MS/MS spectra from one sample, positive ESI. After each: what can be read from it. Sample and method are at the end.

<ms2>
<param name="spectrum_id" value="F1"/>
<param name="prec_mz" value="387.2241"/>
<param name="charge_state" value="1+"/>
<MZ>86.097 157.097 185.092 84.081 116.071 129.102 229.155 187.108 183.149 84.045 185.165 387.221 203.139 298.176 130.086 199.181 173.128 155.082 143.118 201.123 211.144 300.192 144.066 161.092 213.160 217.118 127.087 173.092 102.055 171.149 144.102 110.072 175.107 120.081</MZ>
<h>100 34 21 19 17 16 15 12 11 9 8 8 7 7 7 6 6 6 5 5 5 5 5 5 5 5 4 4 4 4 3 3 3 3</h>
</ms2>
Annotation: Ion C17H31N4O6+, likely [M+H]+ of C17H30N4O6; structure open. Class: Polypeptides. (p = 0.91). RT 2.8 min.
Peaks: m/z 84.045 C4H6NO+; m/z 84.081 C5H10N+; m/z 86.097 C5H12N+; m/z 116.071 C5H10NO2+; m/z 127.087 C6H11N2O+; m/z 129.102 C6H13N2O+; m/z 130.086 C6H12NO2+; m/z 143.118 C7H15N2O+; m/z 144.066 C6H10NO3+; m/z 155.082 C7H11N2O2+; m/z 157.097 C7H13N2O2+; m/z 161.092 C6H13N2O3+; m/z 173.092 C7H13N2O3+; m/z 173.128 C8H17N2O2+; m/z 183.149 C10H19N2O+; m/z 185.092 C8H13N2O3+; m/z 185.165 C10H21N2O+; m/z 187.108 C8H15N2O3+; m/z 199.181 C11H23N2O+; m/z 201.123 C9H17N2O3+; m/z 203.139 C9H19N2O3+; m/z 211.144 C11H19N2O2+; m/z 213.160 C11H21N2O2+; m/z 217.118 C9H17N2O4+; m/z 229.155 C11H21N2O3+; m/z 298.176 C14H24N3O4+; m/z 300.192 C14H26N3O4+; m/z 387.221 precursor

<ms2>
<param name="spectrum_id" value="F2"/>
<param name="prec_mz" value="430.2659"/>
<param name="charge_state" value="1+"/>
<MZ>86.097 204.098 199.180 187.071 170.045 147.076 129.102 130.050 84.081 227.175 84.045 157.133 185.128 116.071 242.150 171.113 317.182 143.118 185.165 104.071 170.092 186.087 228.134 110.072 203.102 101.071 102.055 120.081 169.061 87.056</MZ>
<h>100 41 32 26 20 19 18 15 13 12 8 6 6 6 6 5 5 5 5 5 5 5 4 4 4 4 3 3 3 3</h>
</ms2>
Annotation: Ion C19H36N5O6+, likely [M+H]+ of C19H35N5O6; structure open. (p = 0.94). RT 2.8 min.
Peaks: m/z 84.045 C4H6NO+; m/z 84.081 C5H10N+; m/z 86.097 C5H12N+; m/z 104.071 C4H10NO2+; m/z 116.071 C5H10NO2+; m/z 129.102 C6H13N2O+; m/z 130.050 C5H8NO3+; m/z 143.118 C7H15N2O+; m/z 147.076 C5H11N2O3+; m/z 157.133 C8H17N2O+; m/z 170.045 C7H8NO4+; m/z 170.092 C7H12N3O2+; m/z 171.113 C8H15N2O2+; m/z 185.128 C9H17N2O2+; m/z 185.165 C10H21N2O+; m/z 186.087 C7H12N3O3+; m/z 187.071 C7H11N2O4+; m/z 199.180 C11H23N2O+; m/z 204.098 C7H14N3O4+; m/z 227.175 C12H23N2O2+; m/z 228.134 C10H18N3O3+; m/z 242.150 C11H20N3O3+; m/z 317.182 C13H25N4O5+

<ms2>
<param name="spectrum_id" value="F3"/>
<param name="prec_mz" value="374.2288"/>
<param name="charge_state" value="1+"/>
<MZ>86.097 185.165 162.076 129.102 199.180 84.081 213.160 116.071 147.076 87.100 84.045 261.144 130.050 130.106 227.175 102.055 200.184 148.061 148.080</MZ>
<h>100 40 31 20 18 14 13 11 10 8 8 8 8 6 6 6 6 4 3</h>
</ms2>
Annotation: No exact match. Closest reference: Leu-Glu, CC(C)CC(N)C(=O)NC(CCC(=O)O)C(=O)O ([M+H]+ 261.1445), shifted by +113.0841 (+C6H11NO). Formula C17H31N3O6, [M+H]+. The formula is firmer than the structure. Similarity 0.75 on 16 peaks. RT 2.9 min.
Peaks: m/z 84.045 C4H6NO+; m/z 84.081 C5H10N+; m/z 86.097 C5H12N+; m/z 102.055 C4H8NO2+; m/z 116.071 C5H10NO2+; m/z 129.102 C6H13N2O+; m/z 130.050 C5H8NO3+; m/z 147.076 C5H11N2O3+; m/z 148.061 C5H10NO4+; m/z 162.076 C6H12NO4+; m/z 185.165 C10H21N2O+; m/z 199.180 C11H23N2O+; m/z 213.160 C11H21N2O2+; m/z 261.144 C11H21N2O5+

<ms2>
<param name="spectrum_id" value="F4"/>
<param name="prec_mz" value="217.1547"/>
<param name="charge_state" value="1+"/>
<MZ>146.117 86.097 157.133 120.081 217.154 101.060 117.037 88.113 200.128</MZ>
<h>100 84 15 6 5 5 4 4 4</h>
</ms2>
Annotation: Ion C10H21N2O3+, likely [M+H]+ of C10H20N2O3; structure open. Class: Carboxylic acids and derivatives. (p = 0.98). RT 2.9 min.
Peaks: m/z 86.097 C5H12N+; m/z 101.060 C5H9O2+; m/z 120.081 C8H10N+; m/z 146.117 C7H16NO2+; m/z 157.133 C8H17N2O+; m/z 217.154 precursor

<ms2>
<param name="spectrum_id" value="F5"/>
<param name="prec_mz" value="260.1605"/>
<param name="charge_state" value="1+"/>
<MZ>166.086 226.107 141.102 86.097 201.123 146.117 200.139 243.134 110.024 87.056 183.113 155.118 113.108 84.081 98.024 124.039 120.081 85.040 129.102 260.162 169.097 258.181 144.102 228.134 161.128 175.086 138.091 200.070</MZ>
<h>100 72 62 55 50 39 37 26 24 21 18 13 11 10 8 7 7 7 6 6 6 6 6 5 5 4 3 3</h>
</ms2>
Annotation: Ion C11H22N3O4+, likely [M+H]+ of C11H21N3O4; structure open. (p = 0.98). RT 2.9 min.
Possible structures for C11H21N3O4 [M+H]+ (probability): CCC(C)C(NC(=O)C(N)CC(N)=O)C(=O)OC (in silico) 0.10; other 0.90
Peaks: m/z 84.081 C5H10N+; m/z 85.040 C3H5N2O+; m/z 86.097 C5H12N+; m/z 87.056 C3H7N2O+; m/z 98.024 C4H4NO2+; m/z 110.024 C5H4NO2+; m/z 113.108 C6H13N2+; m/z 120.081 C8H10N+; m/z 124.039 C6H6NO2+; m/z 129.102 C6H13N2O+; m/z 141.102 C7H13N2O+; m/z 144.102 C7H14NO2+; m/z 146.117 C7H16NO2+; m/z 155.118 C8H15N2O+; m/z 161.128 C7H17N2O2+; m/z 166.086 C9H12NO2+; m/z 169.097 C8H13N2O2+; m/z 175.086 C10H11N2O+; m/z 183.113 C9H15N2O2+; m/z 200.139 C9H18N3O2+; m/z 201.123 C9H17N2O3+; m/z 228.134 C10H18N3O3+; m/z 243.134 C11H19N2O4+; m/z 260.162 precursor

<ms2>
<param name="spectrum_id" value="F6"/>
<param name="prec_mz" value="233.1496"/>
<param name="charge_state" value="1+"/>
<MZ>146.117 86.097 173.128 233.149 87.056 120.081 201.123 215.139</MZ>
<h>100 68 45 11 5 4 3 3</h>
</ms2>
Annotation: Ion C10H21N2O4+, likely [M+H]+ of C10H20N2O4; structure open. Class: Carboxylic acids and derivatives. (p = 0.97). RT 2.9 min.
Possible structures for C10H20N2O4 [M+H]+ (probability): CCC(C)C(NC(=O)C(N)CO)C(=O)OC (in silico) 0.12; other 0.88
Peaks: m/z 86.097 C5H12N+; m/z 87.056 C3H7N2O+; m/z 146.117 C7H16NO2+; m/z 173.128 C8H17N2O2+; m/z 233.149 precursor

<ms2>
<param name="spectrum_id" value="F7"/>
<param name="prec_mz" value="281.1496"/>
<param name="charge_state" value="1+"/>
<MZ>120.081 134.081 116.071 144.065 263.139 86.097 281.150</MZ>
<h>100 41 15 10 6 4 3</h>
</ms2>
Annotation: Ion C14H21N2O4+, likely [M+H]+ of C14H20N2O4; structure open. Class: Carboxylic acids and derivatives. (p = 0.99). RT 2.9 min.
Possible structures for C14H20N2O4 [M+H]+ (probability): COC(=O)C(NC(=O)C(N)Cc1ccccc1)C(C)O (in silico) 0.21; other 0.79
Peaks: m/z 86.097 C5H12N+; m/z 116.071 C5H10NO2+; m/z 120.081 C8H10N+; m/z 134.081 C5H12NO3+; m/z 144.065 C6H10NO3+; m/z 263.139 C14H19N2O3+; m/z 281.150 precursor

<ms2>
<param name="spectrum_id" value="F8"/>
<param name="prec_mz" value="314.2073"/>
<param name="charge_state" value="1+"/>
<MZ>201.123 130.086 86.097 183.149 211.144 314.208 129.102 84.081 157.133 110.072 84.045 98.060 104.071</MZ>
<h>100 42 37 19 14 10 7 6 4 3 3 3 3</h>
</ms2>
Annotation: Ion C15H28N3O4+, likely [M+H]+ of C15H27N3O4; structure open. (p = 0.97). RT 2.9 min.
Peaks: m/z 84.081 C5H10N+; m/z 86.097 C5H12N+; m/z 129.102 C6H13N2O+; m/z 130.086 C6H12NO2+; m/z 157.133 C8H17N2O+; m/z 183.149 C10H19N2O+; m/z 201.123 C9H17N2O3+; m/z 211.144 C11H19N2O2+; m/z 314.208 precursor

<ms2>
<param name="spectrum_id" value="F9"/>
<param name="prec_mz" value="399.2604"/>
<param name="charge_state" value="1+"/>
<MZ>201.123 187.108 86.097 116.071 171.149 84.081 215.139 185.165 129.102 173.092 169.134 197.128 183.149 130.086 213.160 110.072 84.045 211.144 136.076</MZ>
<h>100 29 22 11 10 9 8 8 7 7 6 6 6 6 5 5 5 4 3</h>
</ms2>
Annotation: Ion C19H35N4O5+, likely [M+H]+ of C19H34N4O5; structure open. Class: Polypeptides. (p = 0.93). RT 3.0 min.
Peaks: m/z 84.045 C4H6NO+; m/z 84.081 C5H10N+; m/z 86.097 C5H12N+; m/z 110.072 C5H8N3+; m/z 116.071 C5H10NO2+; m/z 129.102 C6H13N2O+; m/z 130.086 C6H12NO2+; m/z 169.134 C9H17N2O+; m/z 171.149 C9H19N2O+; m/z 173.092 C7H13N2O3+; m/z 183.149 C10H19N2O+; m/z 185.165 C10H21N2O+; m/z 187.108 C8H15N2O3+; m/z 197.128 C10H17N2O2+; m/z 201.123 C9H17N2O3+; m/z 211.144 C11H19N2O2+; m/z 213.160 C11H21N2O2+; m/z 215.139 C10H19N2O3+

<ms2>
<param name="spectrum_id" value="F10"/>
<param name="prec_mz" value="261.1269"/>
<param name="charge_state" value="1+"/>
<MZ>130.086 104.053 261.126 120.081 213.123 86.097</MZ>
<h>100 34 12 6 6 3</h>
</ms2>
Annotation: Ion C11H21N2O3S+, likely [M+H]+ of C11H20N2O3S; structure open. Class: Carboxylic acids and derivatives. (p = 0.90). RT 3.0 min.
Peaks: m/z 104.053 C4H10NS+; m/z 120.081 C8H10N+; m/z 130.086 C6H12NO2+; m/z 213.123 C10H17N2O3+; m/z 261.126 precursor

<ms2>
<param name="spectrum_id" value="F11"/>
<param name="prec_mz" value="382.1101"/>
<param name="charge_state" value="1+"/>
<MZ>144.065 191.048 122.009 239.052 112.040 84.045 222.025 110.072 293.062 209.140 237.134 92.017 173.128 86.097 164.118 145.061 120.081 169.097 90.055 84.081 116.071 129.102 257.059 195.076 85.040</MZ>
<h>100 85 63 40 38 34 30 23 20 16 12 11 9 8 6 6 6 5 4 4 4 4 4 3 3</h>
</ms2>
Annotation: Ion C13H24N3O6S2+, likely [M+H]+ of C13H23N3O6S2; structure open. Class: Carboxylic acids and derivatives. (p = 0.96). RT 3.0 min.
Peaks: m/z 84.045 C4H6NO+; m/z 84.081 C5H10N+; m/z 86.097 C5H12N+; m/z 90.055 C3H8NO2+; m/z 92.017 C2H6NOS+; m/z 110.072 C5H8N3+; m/z 112.040 C5H6NO2+; m/z 116.071 C5H10NO2+; m/z 120.081 C8H10N+; m/z 144.065 C6H10NO3+; m/z 145.061 C5H9N2O3+; m/z 164.118 C9H14N3+; m/z 169.097 C8H13N2O2+; m/z 173.128 C8H17N2O2+; m/z 191.048 C6H11N2O3S+; m/z 209.140 C9H21O5+; m/z 222.025 C7H12NO3S2+; m/z 237.134 C10H21O6+; m/z 239.052 C7H15N2O3S2+; m/z 293.062 C10H17N2O4S2+

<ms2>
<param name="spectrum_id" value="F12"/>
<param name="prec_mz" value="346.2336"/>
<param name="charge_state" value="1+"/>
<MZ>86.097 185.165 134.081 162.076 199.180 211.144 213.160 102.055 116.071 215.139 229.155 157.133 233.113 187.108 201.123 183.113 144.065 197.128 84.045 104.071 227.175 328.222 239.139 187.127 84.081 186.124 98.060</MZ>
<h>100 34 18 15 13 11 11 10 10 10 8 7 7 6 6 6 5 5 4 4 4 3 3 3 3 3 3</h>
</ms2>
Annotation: Ion C16H32N3O5+, likely [M+H]+ of C16H31N3O5; structure open. Class: Polypeptides. (p = 0.99). RT 3.1 min.
Peaks: m/z 84.045 C4H6NO+; m/z 86.097 C5H12N+; m/z 102.055 C4H8NO2+; m/z 104.071 C4H10NO2+; m/z 116.071 C5H10NO2+; m/z 134.081 C5H12NO3+; m/z 144.065 C6H10NO3+; m/z 157.133 C8H17N2O+; m/z 162.076 C6H12NO4+; m/z 183.113 C9H15N2O2+; m/z 185.165 C10H21N2O+; m/z 187.108 C8H15N2O3+; m/z 197.128 C10H17N2O2+; m/z 199.180 C11H23N2O+; m/z 201.123 C9H17N2O3+; m/z 211.144 C11H19N2O2+; m/z 213.160 C11H21N2O2+; m/z 215.139 C10H19N2O3+; m/z 229.155 C11H21N2O3+; m/z 233.113 C9H17N2O5+

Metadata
Source given for the study: environmental samples
MS platform: Q Exactive
Sample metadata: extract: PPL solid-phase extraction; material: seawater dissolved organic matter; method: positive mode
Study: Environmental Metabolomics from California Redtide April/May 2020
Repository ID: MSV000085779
